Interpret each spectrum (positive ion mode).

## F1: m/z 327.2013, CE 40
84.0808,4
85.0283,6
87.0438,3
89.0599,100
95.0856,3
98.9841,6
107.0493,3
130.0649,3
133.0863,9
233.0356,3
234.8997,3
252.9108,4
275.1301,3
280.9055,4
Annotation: Best structure, with high confidence: heptaethylene glycol, OCCOCCOCCOCCOCCOCCOCCO (C14H30O8, [M+H]+). Class: Organooxygen compounds.
Assigned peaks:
85.0283 = C4H5O2+
89.0599 = C4H9O2+
133.0863 = C6H13O3+ (loss of C8H18O5)
Candidates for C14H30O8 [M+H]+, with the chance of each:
heptaethylene glycol, OCCOCCOCCOCCOCCOCCOCCO, p=96%
other, p=4%

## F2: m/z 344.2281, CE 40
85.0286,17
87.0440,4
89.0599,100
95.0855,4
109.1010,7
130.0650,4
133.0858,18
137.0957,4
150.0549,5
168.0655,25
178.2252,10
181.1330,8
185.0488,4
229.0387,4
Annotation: The ion is C14H34NO8+. Class: Organooxygen compounds.
Assigned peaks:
85.0286 = C4H5O2+
89.0599 = C4H9O2+
95.0855 = C7H11+
109.1010 = C8H13+
133.0858 = C6H13O3+
137.0957 = C9H13O+
150.0549 = C8H8NO2+ (loss of C6H26O6)
168.0655 = C8H10NO3+ (loss of C6H24O5)

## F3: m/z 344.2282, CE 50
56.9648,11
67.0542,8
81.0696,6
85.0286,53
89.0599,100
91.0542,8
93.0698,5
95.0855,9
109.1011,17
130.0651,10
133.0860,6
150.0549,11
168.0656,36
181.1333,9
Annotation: The ion is C14H34NO8+. Class: Organooxygen compounds.
Assigned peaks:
67.0542 = C5H7+
81.0696 = C6H9+
85.0286 = C4H5O2+
89.0599 = C4H9O2+
91.0542 = C7H7+
93.0698 = C7H9+
95.0855 = C7H11+
109.1011 = C8H13+
133.0860 = C6H13O3+
150.0549 = C8H8NO2+ (loss of C6H26O6)
168.0656 = C8H10NO3+ (loss of C6H24O5)

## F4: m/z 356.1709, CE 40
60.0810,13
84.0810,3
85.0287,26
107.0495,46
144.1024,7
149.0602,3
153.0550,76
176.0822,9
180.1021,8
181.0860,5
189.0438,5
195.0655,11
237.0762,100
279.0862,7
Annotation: The ion is C17H26NO7+.
Assigned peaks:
60.0810 = C3H10N+
85.0287 = C4H5O2+
107.0495 = C7H7O+
144.1024 = C7H14NO2+
153.0550 = C8H9O3+
180.1021 = C10H14NO2+ (loss of C7H12O5)
181.0860 = C10H13O3+ (loss of C7H13NO4)
195.0655 = C10H11O4+ (loss of C7H15NO3)
237.0762 = C12H13O5+ (loss of C5H13NO2)
279.0862 = C14H15O6+ (loss of C3H11NO)

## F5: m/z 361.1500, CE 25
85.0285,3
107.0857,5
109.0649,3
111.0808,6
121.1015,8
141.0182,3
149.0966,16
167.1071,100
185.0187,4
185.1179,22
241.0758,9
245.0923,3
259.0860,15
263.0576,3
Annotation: The ion is C16H25O9+.
Assigned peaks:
107.0857 = C8H11+
111.0808 = C7H11O+
121.1015 = C9H13+
149.0966 = C10H13O+
167.1071 = C10H15O2+ (loss of C6H10O7)
185.1179 = C10H17O3+ (loss of C6H8O6)

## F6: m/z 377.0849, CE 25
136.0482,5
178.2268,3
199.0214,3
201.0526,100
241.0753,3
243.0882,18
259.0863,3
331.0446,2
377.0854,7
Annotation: Likely formula C16H18O9 ([M+Na]+, ion C16H18NaO9+).
Assigned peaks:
201.0526 = C10H10NaO3+ (loss of C6H8O6)
377.0854 = C16H18NaO9+ precursor

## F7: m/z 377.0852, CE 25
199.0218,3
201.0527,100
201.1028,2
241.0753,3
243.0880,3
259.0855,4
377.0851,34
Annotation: Likely formula C16H18O9 ([M+Na]+, ion C16H18NaO9+).
Assigned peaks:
201.0527 = C10H10NaO3+ (loss of C6H8O6)
377.0851 = C16H18NaO9+ precursor

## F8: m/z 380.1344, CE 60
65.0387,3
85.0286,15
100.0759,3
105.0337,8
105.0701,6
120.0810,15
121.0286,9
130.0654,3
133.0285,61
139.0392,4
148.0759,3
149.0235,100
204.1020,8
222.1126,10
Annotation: The ion is C18H22NO8+.
Assigned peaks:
85.0286 = C4H5O2+
105.0337 = C7H5O+
105.0701 = C8H9+
120.0810 = C8H10N+
121.0286 = C7H5O2+
133.0285 = C8H5O2+
149.0235 = C8H5O3+
204.1020 = C12H14NO2+ (loss of C6H8O6)
222.1126 = C12H16NO3+ (loss of C6H6O5)

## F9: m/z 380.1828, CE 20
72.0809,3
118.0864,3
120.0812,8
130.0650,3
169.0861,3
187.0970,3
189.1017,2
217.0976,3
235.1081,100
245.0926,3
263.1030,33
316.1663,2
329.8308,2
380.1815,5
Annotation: Likely formula C18H25N3O6 ([M+H]+, ion C18H26N3O6+). Class: Polypeptides.
Assigned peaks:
120.0812 = C8H10N+
235.1081 = C12H15N2O3+ (loss of C6H11NO3)
263.1030 = C13H15N2O4+ (loss of C5H11NO2)
380.1815 = C18H26N3O6+ precursor
Candidates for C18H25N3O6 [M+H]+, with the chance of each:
Asp-Phe-Val, CC(C)C(NC(=O)C(Cc1ccccc1)NC(=O)C(N)CC(=O)O)C(=O)O, p=46%
Phe-Asp-Val, CC(C)C(NC(=O)C(CC(=O)O)NC(=O)C(N)Cc1ccccc1)C(=O)O, p=5%
other, p=49%

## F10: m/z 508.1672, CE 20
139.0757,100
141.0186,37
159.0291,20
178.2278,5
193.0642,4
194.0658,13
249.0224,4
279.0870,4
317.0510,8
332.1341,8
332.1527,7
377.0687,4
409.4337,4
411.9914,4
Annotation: Likely formula C20H26O14 ([M+NH4]+, ion C20H30NO14+). Class: Organooxygen compounds.
Assigned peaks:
139.0757 = C8H11O2+
141.0186 = C6H5O4+
159.0291 = C6H7O5+
193.0642 = C14H9O+
194.0658 = C6H12NO6+
279.0870 = C14H15O6+
317.0510 = C12H13O10+ (loss of C8H17NO4)
332.1341 = C14H22NO8+ (loss of C6H8O6)

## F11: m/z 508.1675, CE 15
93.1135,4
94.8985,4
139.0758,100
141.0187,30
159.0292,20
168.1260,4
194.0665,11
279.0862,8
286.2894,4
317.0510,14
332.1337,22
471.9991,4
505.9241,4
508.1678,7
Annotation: The ion is C20H30NO14+. Class: Organooxygen compounds.
Assigned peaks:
139.0758 = C8H11O2+
141.0187 = C6H5O4+
159.0292 = C6H7O5+
194.0665 = C6H12NO6+
279.0862 = C14H15O6+
317.0510 = C12H13O10+ (loss of C8H17NO4)
332.1337 = C14H22NO8+ (loss of C6H8O6)
508.1678 = C20H30NO14+ precursor

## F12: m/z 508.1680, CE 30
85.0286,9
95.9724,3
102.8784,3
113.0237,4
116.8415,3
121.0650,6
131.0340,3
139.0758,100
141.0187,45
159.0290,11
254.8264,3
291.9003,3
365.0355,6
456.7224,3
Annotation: Likely formula C20H26O14 ([M+NH4]+, ion C20H30NO14+). Class: Organooxygen compounds.
Assigned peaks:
85.0286 = C4H5O2+
121.0650 = C8H9O+
139.0758 = C8H11O2+
141.0187 = C6H5O4+
159.0290 = C6H7O5+
365.0355 = C12H13O13+ (loss of C8H17NO)

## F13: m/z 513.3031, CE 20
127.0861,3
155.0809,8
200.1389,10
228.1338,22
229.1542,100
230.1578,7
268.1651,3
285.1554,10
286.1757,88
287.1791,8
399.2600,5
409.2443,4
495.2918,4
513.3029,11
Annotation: Likely formula C23H40N6O7 ([M+H]+, ion C23H41N6O7+). Class: Polypeptides.
Assigned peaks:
155.0809 = C7H11N2O2+
200.1389 = C9H18N3O2+
228.1338 = C10H18N3O3+
229.1542 = C11H21N2O3+
285.1554 = C12H21N4O4+
286.1757 = C13H24N3O4+
399.2600 = C19H35N4O5+ (loss of C4H6N2O2)
409.2443 = C20H33N4O5+ (loss of C3H8N2O2)
513.3029 = C23H41N6O7+ precursor

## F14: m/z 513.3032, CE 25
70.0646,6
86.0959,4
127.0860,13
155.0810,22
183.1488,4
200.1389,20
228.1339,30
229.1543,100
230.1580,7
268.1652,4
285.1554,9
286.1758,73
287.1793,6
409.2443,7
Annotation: Likely formula C23H40N6O7 ([M+H]+, ion C23H41N6O7+). Class: Polypeptides.
Assigned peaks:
70.0646 = C4H8N+
86.0959 = C5H12N+
127.0860 = C6H11N2O+
155.0810 = C7H11N2O2+
200.1389 = C9H18N3O2+
228.1339 = C10H18N3O3+
229.1543 = C11H21N2O3+
285.1554 = C12H21N4O4+
286.1758 = C13H24N3O4+
409.2443 = C20H33N4O5+ (loss of C3H8N2O2)

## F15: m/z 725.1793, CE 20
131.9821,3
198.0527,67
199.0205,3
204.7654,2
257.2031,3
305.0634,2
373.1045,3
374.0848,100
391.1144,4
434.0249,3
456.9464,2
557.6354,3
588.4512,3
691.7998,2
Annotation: The ion is C32H34N2NaO16+.
Assigned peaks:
198.0527 = C10H9NNaO2+
374.0848 = C16H17NNaO8+

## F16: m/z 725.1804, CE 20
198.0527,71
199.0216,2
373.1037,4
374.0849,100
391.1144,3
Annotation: The ion is C32H34N2NaO16+.
Assigned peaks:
198.0527 = C10H9NNaO2+
374.0849 = C16H17NNaO8+

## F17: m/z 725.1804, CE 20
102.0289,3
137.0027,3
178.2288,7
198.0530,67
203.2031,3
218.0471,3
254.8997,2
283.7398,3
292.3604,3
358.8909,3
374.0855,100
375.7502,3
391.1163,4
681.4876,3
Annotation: The ion is C32H34N2NaO16+.
Assigned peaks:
198.0530 = C10H9NNaO2+
374.0855 = C16H17NNaO8+
391.1163 = C21H20NaO6+

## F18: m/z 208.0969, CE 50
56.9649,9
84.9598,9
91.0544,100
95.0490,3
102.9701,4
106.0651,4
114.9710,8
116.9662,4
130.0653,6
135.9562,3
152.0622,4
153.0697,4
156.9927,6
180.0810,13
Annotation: The ion is C11H14NO3+.
Assigned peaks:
91.0544 = C7H7+ (loss of C4H7NO3)
130.0653 = C9H8N+ (loss of C2H6O3)

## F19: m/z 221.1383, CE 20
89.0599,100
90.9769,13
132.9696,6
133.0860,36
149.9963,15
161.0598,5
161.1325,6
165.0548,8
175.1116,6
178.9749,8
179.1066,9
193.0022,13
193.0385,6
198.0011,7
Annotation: Likely formula C10H20O5 ([M+H]+, ion C10H21O5+).
Assigned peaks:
89.0599 = C4H9O2+ (loss of C6H12O3)
133.0860 = C6H13O3+ (loss of C4H8O2)
Candidates, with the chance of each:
15-Crown-5, C1COCCOCCOCCOCCO1 as [M+H]+, p=50%
pentaethylene glycol, OCCOCCOCCOCCOCCO as [M+H-H2O]+, p=14%
other, p=36%

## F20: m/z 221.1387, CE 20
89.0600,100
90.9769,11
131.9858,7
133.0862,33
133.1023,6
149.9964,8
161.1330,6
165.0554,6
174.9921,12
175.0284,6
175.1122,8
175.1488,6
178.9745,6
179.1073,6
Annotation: Likely formula C10H20O5 ([M+H]+, ion C10H21O5+).
Assigned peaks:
89.0600 = C4H9O2+ (loss of C6H12O3)
133.0862 = C6H13O3+ (loss of C4H8O2)
Candidates, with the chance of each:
15-Crown-5, C1COCCOCCOCCOCCO1 as [M+H]+, p=50%
pentaethylene glycol, OCCOCCOCCOCCOCCO as [M+H-H2O]+, p=14%
other, p=36%

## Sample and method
Organism listed for the study: Homo sapiens
Project: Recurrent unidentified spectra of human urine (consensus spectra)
